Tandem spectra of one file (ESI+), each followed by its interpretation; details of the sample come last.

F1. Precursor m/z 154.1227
154.123 100 C9H16NO+ precursor
137.096 54 C9H13O+ loss of NH3
55.018 15 C3H3O+ loss of C6H13N
119.086 15 C9H11+ loss of H2O + NH3
109.101 10 C8H13+ loss of CH3NO
95.085 10 C7H11+ loss of C2H5NO
113.964 8
67.055 6 C5H7+ loss of C4H9NO
136.112 6 C9H14N+ loss of H2O
138.100 6
91.054 5 C7H7+ loss of C2H9NO
93.070 4 C7H9+ loss of C2H7NO
72.937 3
126.128 2 C8H16N+ loss of CO
110.096 2 C7H12N+ loss of C2H4O
Annotation: Ion formula C9H16NO+; adduct and structure open. Estimated probability 1.00. Retention time: 1.0 min.

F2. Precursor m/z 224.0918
123.044 100 C7H7O2+
152.071 45 C8H10NO2+ loss of C3H4O2
165.055 37 C9H9O3+ loss of C2H5NO
200.973 19
155.975 16
113.964 14
177.957 13
141.959 13
60.045 11 C2H6NO+
137.964 8
224.091 7 C11H14NO4+ precursor
156.983 7
178.087 7 C10H12NO2+ loss of CH2O2
166.058 7
124.048 7
159.969 6
206.081 6 C11H12NO3+ loss of H2O
134.060 5 C8H8NO+ loss of C3H6O3
147.044 5 C9H7O2+ loss of C2H7NO2
140.071 4 C7H10NO2+ loss of C4H4O2
180.102 4 C10H14NO2+ loss of CO2
164.070 4 C9H10NO2+ loss of C2H4O2
Annotation: Ion formula C11H14NO4+; adduct and structure open. Estimated probability 1.00. Retention time: 0.7 min.

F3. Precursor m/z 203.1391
100.076 100 C5H10NO+
132.102 17 C6H14NO2+ loss of C3H5NO
160.097 14 C7H14NO3+ loss of C2H5N
86.096 12 C5H12N+
142.086 8 C7H12NO2+ loss of C2H7NO
157.133 5 C8H17N2O+ loss of CH2O2
109.065 4 C7H9O+ loss of C2H10N2O2
Annotation: Ion C9H19N2O3+, likely [M+H]+ of C9H18N2O3; structure open. Likely class: Carboxylic acids and derivatives. Estimated probability 0.90. Retention time: 0.6 min.
Structure candidates for C9H18N2O3 [M+H]+, most likely first: Ala-Leu, CC(C)CC(NC(=O)C(C)N)C(=O)O, p=11%; Ala-Ile, CCC(C)C(NC(=O)C(C)N)C(=O)O, p=8%; none of these, p=81%

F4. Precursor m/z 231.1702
129.102 100 C6H13N2O+
84.081 74 C5H10N+
231.170 47 C11H23N2O3+ precursor
74.060 32 C3H8NO+
130.087 31 C6H12NO2+
147.113 23 C6H15N2O2+ loss of C5H8O
185.092 19
86.096 12 C5H12N+
116.071 11 C5H10NO2+
156.138 10 C9H18NO+ loss of C2H5NO2
144.102 10 C7H14NO2+ loss of C4H9NO
57.070 9 C4H9+
208.955 9
132.102 9 C6H14NO2+ loss of C5H9NO
214.087 8
71.049 8 C4H7O+
168.138 8 C10H18NO+ loss of CH5NO2
115.050 8 C4H7N2O2+
187.145 8 C9H19N2O2+ loss of C2H4O
186.091 8
74.097 6 C4H12N+
81.034 6 C5H5O+
91.888 6
72.081 6 C4H10N+
84.960 6
111.044 6 C6H7O2+
85.065 6 C5H9O+
85.084 5
Annotation: Ion C11H23N2O3+, likely [M+H]+ of C11H22N2O3; structure open. Likely class: Carboxylic acids and derivatives. Estimated probability 0.93. Retention time: 0.6 min.
Structure candidates for C11H22N2O3 [M+H]+, most likely first: 6-amino-2-(3-methylbutanoylamino)hexanoic acid, CC(C)CC(=O)NC(CCCCN)C(=O)O, p=11%; none of these, p=89%

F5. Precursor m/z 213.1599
181.134 100 C10H17N2O+ loss of CH4O
84.081 41 C5H10N+
164.107 41 C10H14NO+ loss of CH7NO
108.044 35 C6H6NO+
88.076 28 C4H10NO+
213.160 22 C11H21N2O2+ precursor
82.065 22 C5H8N+
182.137 12
196.097 8
83.022 8
72.081 7 C4H10N+
86.096 6 C5H12N+
163.122 6 C10H15N2+ loss of CH6O2
100.112 5 C6H14N+
168.102 5 C9H14NO2+ loss of C2H7N
97.065 5 C6H9O+
95.086 5 C7H11+
165.110 5
164.148 5
131.897 5
177.102 5
108.918 5
140.978 5
84.871 4
174.835 4
Annotation: Ion formula C11H21N2O2+; adduct and structure open. Estimated probability 0.95. Retention time: 0.9 min.

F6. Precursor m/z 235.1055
172.097 100 C8H14NO3+ loss of C2H2NNa
235.106 41 C10H16N2NaO3+ precursor
166.053 38
126.092 27 C7H12NO+
56.050 26 C3H6N+
90.977 23
74.024 14 C2H4NO2+
154.123 12 C9H16NO+ loss of CNNaO2
213.923 11
95.086 10 C7H11+
75.027 10
170.081 8 C8H12NO3+ loss of C2H4NNa
86.096 6 C5H12N+
84.081 6 C5H10N+
172.133 6
218.084 6
130.123 5 C7H16NO+
111.044 5 C6H7O2+
121.065 5 C8H9O+
70.065 5 C4H8N+
162.091 5 C10H12NO+ loss of H4NNaO2
74.060 5 C3H8NO+
128.071 5 C6H10NO2+
126.055 5 C6H8NO2+
149.027 4
173.100 4
165.102 4 C9H13N2O+ loss of CH3NaO2
81.034 4 C5H5O+
Annotation: Ion C10H16N2NaO3+, likely [M+Na]+ of C10H16N2O3; structure open. Another ion of the same compound would help confirm this. Estimated probability 0.90. Retention time: 0.6 min.

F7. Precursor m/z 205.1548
100.076 100 C5H10NO+
162.055 12
160.097 11 C7H14NO3+ loss of C2H7N
101.079 6
142.086 6 C7H12NO2+ loss of C2H9NO
Annotation: Ion formula C9H21N2O3+; adduct and structure open. Estimated probability 0.98. Retention time: 0.6 min.

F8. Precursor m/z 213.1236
195.113 100 C10H15N2O2+ loss of H2O
213.124 85 C10H17N2O3+ precursor
89.060 77 C4H9O2+
185.104 73
177.102 61 C10H13N2O+ loss of 2 H2O
86.096 46 C5H12N+
195.123 44
133.086 30 C6H13O3+ loss of C4H4N2
88.076 27 C4H10NO+
102.055 23 C4H8NO2+
170.080 17
84.081 17 C5H10N+
167.129 15
154.086 13 C8H12NO2+ loss of C2H5NO
110.060 12 C6H8NO+
72.081 12 C4H10N+
116.071 12 C5H10NO2+ loss of C5H7NO
159.092 10 C10H11N2+ loss of 3 H2O
196.126 9
196.116 9
123.081 9 C8H11O+ loss of C2H6N2O2
124.076 9 C7H10NO+ loss of C3H7NO2
196.098 8 C10H14NO3+ loss of NH3
133.076 8 C8H9N2+ loss of C2H8O3
107.070 8 C4H11O3+
70.065 8 C4H8N+
186.106 7
136.076 7 C8H10NO+ loss of C2H7NO2
Annotation: Ion C10H17N2O3+, likely [M+H]+ of C10H16N2O3; structure open. Estimated probability 0.93. Retention time: 0.5 min.
Structure candidates for C10H16N2O3 [M+H]+, most likely first: OCCc1cnc(CCO)c(CCO)n1 (in silico), p=13%; none of these, p=87%

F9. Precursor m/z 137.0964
137.096 100 C9H13O+ precursor
55.018 80 C3H3O+ loss of C6H10
91.054 43 C7H7+ loss of C2H6O
119.086 40 C9H11+ loss of H2O
93.070 35 C7H9+ loss of C2H4O
67.055 33 C5H7+ loss of C4H6O
95.085 18 C7H11+ loss of C2H2O
109.101 18 C8H13+ loss of CO
81.070 9 C6H9+ loss of C3H4O
95.049 7 C6H7O+ loss of C3H6
120.089 6
79.054 5 C6H7+ loss of C3H6O
128.951 5
113.964 4
109.065 4 C7H9O+ loss of C2H4
69.070 4 C5H9+ loss of C4H4O
Annotation: Ion formula C9H13O+; adduct and structure open. Possibly formed in the source. Estimated probability 0.99. Retention time: 1.0 min.

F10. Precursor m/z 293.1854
293.186 100 C16H25N2O3+ precursor
130.086 28 C6H12NO2+
84.081 26 C5H10N+
114.055 26 C5H8NO2+
96.044 19 C5H6NO+
116.071 17 C5H10NO2+
94.065 17 C6H8N+
81.034 16 C5H5O+
70.065 13 C4H8N+
90.977 8
223.144 7 C12H19N2O2+ loss of C4H6O
86.097 7 C5H12N+
80.948 6
275.150 4
290.158 4
249.108 4
101.848 4
71.049 3 C4H7O+
130.846 3
64.087 3
73.939 3
Annotation: Ion formula C16H25N2O3+; adduct and structure open. Estimated probability 0.96. Retention time: 0.8 min.

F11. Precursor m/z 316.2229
128.107 100 C7H14NO+
316.223 59 C15H30N3O4+ precursor
129.110 8
158.081 4 C7H12NO3+
Annotation: Ion C15H30N3O4+, likely [M+H]+ of C15H29N3O4; structure open. Likely class: Fatty Acyls. Estimated probability 0.90. Retention time: 0.6 min.
Structure candidates for C15H29N3O4 [M+H]+, most likely first: CCCC(=O)NCCCNCCCCNC(=O)CCC(=O)O (in silico), p=10%; CC(C)C(=O)NCCCNCCCCNC(=O)CCC(=O)O (in silico), p=7%; none of these, p=83%

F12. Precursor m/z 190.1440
95.085 100 C7H11+ loss of C2H9NO3
130.123 69 C7H16NO+ loss of C2H4O2
113.096 42 C7H13O+ loss of C2H7NO2
146.118 40 C7H16NO2+ loss of C2H4O
154.123 37 C9H16NO+ loss of 2 H2O
86.096 28 C5H12N+
167.977 26
172.133 24 C9H18NO2+ loss of H2O
128.107 21 C7H14NO+ loss of C2H6O2
100.076 20 C5H10NO+ loss of C4H10O2
112.112 20 C7H14N+ loss of C2H6O3
105.963 17
128.019 16
74.060 12 C3H8NO+
139.983 12
60.045 12 C2H6NO+
101.042 11
143.118 10
130.086 10 C6H12NO2+ loss of C3H8O
96.089 10
87.044 9 C4H7O2+
148.977 9
116.070 8 C5H10NO2+ loss of C4H10O
72.045 7 C3H6NO+
148.097 7 C6H14NO3+ loss of C3H6
172.097 7
121.966 7
166.988 7
Annotation: Ion C9H20NO3+, likely [M+H]+ of C9H19NO3; structure open. Estimated probability 0.92. Retention time: 0.6 min.

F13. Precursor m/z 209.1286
209.128 100 C11H17N2O2+ precursor
96.044 87 C5H6NO+
182.067 24
131.086 15 C10H11+ loss of CH6N2O2
149.096 13 C10H13O+ loss of CH4N2O
114.091 13 C6H12NO+ loss of C5H5NO
148.112 12 C10H14N+ loss of CH3NO2
80.948 11
154.072 11
164.071 11 C9H10NO2+ loss of C2H7N
192.102 10 C11H14NO2+ loss of NH3
105.033 10 C7H5O+
149.060 9 C9H9O2+ loss of C2H8N2
107.049 9 C7H7O+
168.066 9
151.039 8
107.086 8 C8H11+
97.048 7
203.938 7
72.081 7 C4H10N+
145.101 7
191.118 7 C11H15N2O+ loss of H2O
181.060 6
150.055 6 C8H8NO2+ loss of C3H9N
185.928 6
87.044 6 C4H7O2+
121.065 5 C8H9O+ loss of C3H8N2O
71.050 5 C4H7O+
Annotation: Ion formula C11H17N2O2+; adduct and structure open. Estimated probability 0.94. Retention time: 0.9 min.

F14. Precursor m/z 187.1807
86.096 100 C5H12N+
187.181 72 C10H23N2O+ precursor
170.154 48 C10H20NO+ loss of NH3
103.123 10 C5H15N2+ loss of C5H8O
85.065 8 C5H9O+
87.100 7
57.070 7 C4H9+
171.157 6
114.091 5 C6H12NO+ loss of C4H11N
Annotation: Ion C10H23N2O+, likely [M+H]+ of C10H22N2O; structure open. Estimated probability 0.99. Retention time: 0.9 min.
Structure candidates for C10H22N2O [M+H]+, most likely first: C5:0 Cadaverine, CCCCC(=O)NCCCCCN (in silico), p=6%; N-(5-aminopentyl)-3-methylbutanamide, CC(C)CC(=O)NCCCCCN (in silico), p=5%; none of these, p=89%

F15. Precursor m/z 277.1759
118.086 100 C5H12NO2+
100.076 79 C5H10NO+
277.176 32 C12H25N2O5+ precursor
149.024 9 C8H5O3+
80.050 6 C5H6N+
70.065 5 C4H8N+
128.071 5 C6H10NO2+
119.090 5
213.922 5
175.035 5
197.891 5
101.079 4
88.076 4 C4H10NO+
80.948 4
Annotation: Ion C12H25N2O5+, likely [M+H]+ of C12H24N2O5; structure open. Likely class: Carboxylic acids and derivatives. Estimated probability 0.95. Retention time: 0.8 min.

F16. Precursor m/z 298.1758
280.165 100 C14H22N3O3+ loss of H2O
298.176 85 C14H24N3O4+ precursor
142.098 26 C6H12N3O+
281.168 22
125.071 20 C6H9N2O+
107.060 19 C6H7N2+
81.045 18 C4H5N2+
124.087 17 C6H10N3+
262.155 14 C14H20N3O2+ loss of 2 H2O
254.149 8 C12H20N3O3+ loss of C2H4O
195.114 7
84.081 6 C5H10N+
109.101 5 C8H13+
236.091 5
70.065 5 C4H8N+
219.123 4
199.987 4
55.058 4
Annotation: Ion C14H24N3O4+, likely [M+H]+ of C14H23N3O4; structure open. Likely class: Fatty Acyls. Estimated probability 0.92. Retention time: 0.7 min.
Structure candidates for C14H23N3O4 [M+H]+, most likely first: O=C(O)CCCCCCC(=O)NC(CO)Cc1cnc[nH]1 (in silico), p=20%; none of these, p=80%

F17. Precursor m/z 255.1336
191.118 100 C11H15N2O+ loss of CH2O2 + H2O
227.139 79 C11H19N2O3+ loss of CO
84.081 72 C5H10N+
255.134 65 C12H19N2O4+ precursor
148.112 28 C10H14N+
98.060 24 C5H8NO+
130.086 21 C6H12NO2+
237.123 18 C12H17N2O3+ loss of H2O
89.060 15 C4H9O2+
228.142 14
164.107 13 C10H14NO+ loss of C2H5NO3
213.923 13
176.933 12
232.924 11
182.118 11 C10H16NO2+ loss of C2H3NO2
194.944 9
126.055 8 C6H8NO2+
198.015 7
192.122 7
136.160 6
190.210 6
177.867 6
58.066 6 C3H8N+
111.010 6
77.983 6
77.935 6
72.038 5
58.005 5
Annotation: Ion formula C12H19N2O4+; adduct and structure open. Likely class: Carboxylic acids and derivatives. Estimated probability 0.96. Retention time: 0.7 min.

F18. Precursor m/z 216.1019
121.065 100 C8H9O+ loss of C5H5NO
216.102 31 C13H14NO2+ precursor
96.044 25 C5H6NO+
122.068 8
125.023 6
80.948 6
Annotation: Ion formula C13H14NO2+; adduct and structure open. Estimated probability 0.99. Retention time: 0.8 min.

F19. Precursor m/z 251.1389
251.139 100 C13H19N2O3+ precursor
80.050 50 C5H6N+
192.003 33
206.082 16 C11H12NO3+ loss of C2H7N
62.982 11
234.112 9 C13H16NO3+ loss of NH3
189.044 9
88.039 9 C3H6NO2+
171.033 8
163.039 7 C9H7O3+ loss of C4H12N2
90.055 6 C3H8NO2+
160.810 6
55.055 6 C4H7+
69.070 5 C5H9+
192.089 5 C10H12N2O2+•
65.897 5
64.970 5
74.977 4
Annotation: Ion formula C13H19N2O3+; adduct and structure open. Estimated probability 0.92. Retention time: 0.8 min.

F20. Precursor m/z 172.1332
154.123 100 C9H16NO+ loss of H2O
172.133 53 C9H18NO2+ precursor
137.096 40 C9H13O+ loss of H2O + NH3
155.126 11
119.086 9 C9H11+ loss of 2 H2O + NH3
95.085 7 C7H11+ loss of C2H7NO2
55.018 5 C3H3O+
155.107 5 C9H15O2+ loss of NH3
138.100 4
Annotation: Level 2: gabapentin | C9H17NO2 | [M+H]+ | NCC1(CC(=O)O)CCCCC1. Class: Carboxylic acids and derivatives. Retention time: 0.9 min.

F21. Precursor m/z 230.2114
230.211 100 C13H28NO2+ precursor
130.123 41 C7H16NO+
90.091 23 C4H12NO+
86.096 18 C5H12N+
72.081 16 C4H10N+
85.065 3 C5H9O+
189.044 3
131.126 2
208.955 2
84.081 2 C5H10N+
123.117 2 C9H15+
116.071 2
171.033 2
Annotation: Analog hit: 4-Hydroxy-1-(2-hydroxyethyl)-2,2,6,6-tetramethylpiperidine | CC1(C)CC(O)CC(C)(C)N1CCO | [M+H]+ | delta +28.0313 | +C2H4. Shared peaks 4, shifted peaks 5. So [M+H]+ of C13H27NO2. The link is tentative. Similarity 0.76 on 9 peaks. Retention time: 0.9 min.

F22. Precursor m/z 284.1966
266.186 100 C14H24N3O2+ loss of H2O
284.197 74 C14H26N3O3+ precursor
124.087 28 C6H10N3+
248.176 25 C14H22N3O+ loss of 2 H2O
125.071 24 C6H9N2O+
142.098 24 C6H12N3O+
107.060 20 C6H7N2+
81.045 14 C4H5N2+
267.190 11
95.060 6 C5H7N2+
84.081 6 C5H10N+
Annotation: Ion C14H26N3O3+, likely [M+H]+ of C14H25N3O3; structure open. Estimated probability 0.98. Retention time: 0.7 min.
Structure candidates for C14H25N3O3 [M+H]+, most likely first: CCCCCC(O)CC(=O)NC(CO)Cc1cnc[nH]1 (in silico), p=7%; CCC(O)CCCCC(=O)NC(CO)Cc1cnc[nH]1 (in silico), p=3%; O=C(CCCCCCCO)NC(CO)Cc1cnc[nH]1 (in silico), p=3%; none of these, p=87%

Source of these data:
Sample origin: Homo sapiens
Acquired on: Q Exactive
Study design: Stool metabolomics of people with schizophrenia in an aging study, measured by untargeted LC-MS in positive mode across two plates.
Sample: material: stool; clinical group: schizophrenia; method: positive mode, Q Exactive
Data set: Schizophrenia and aging study
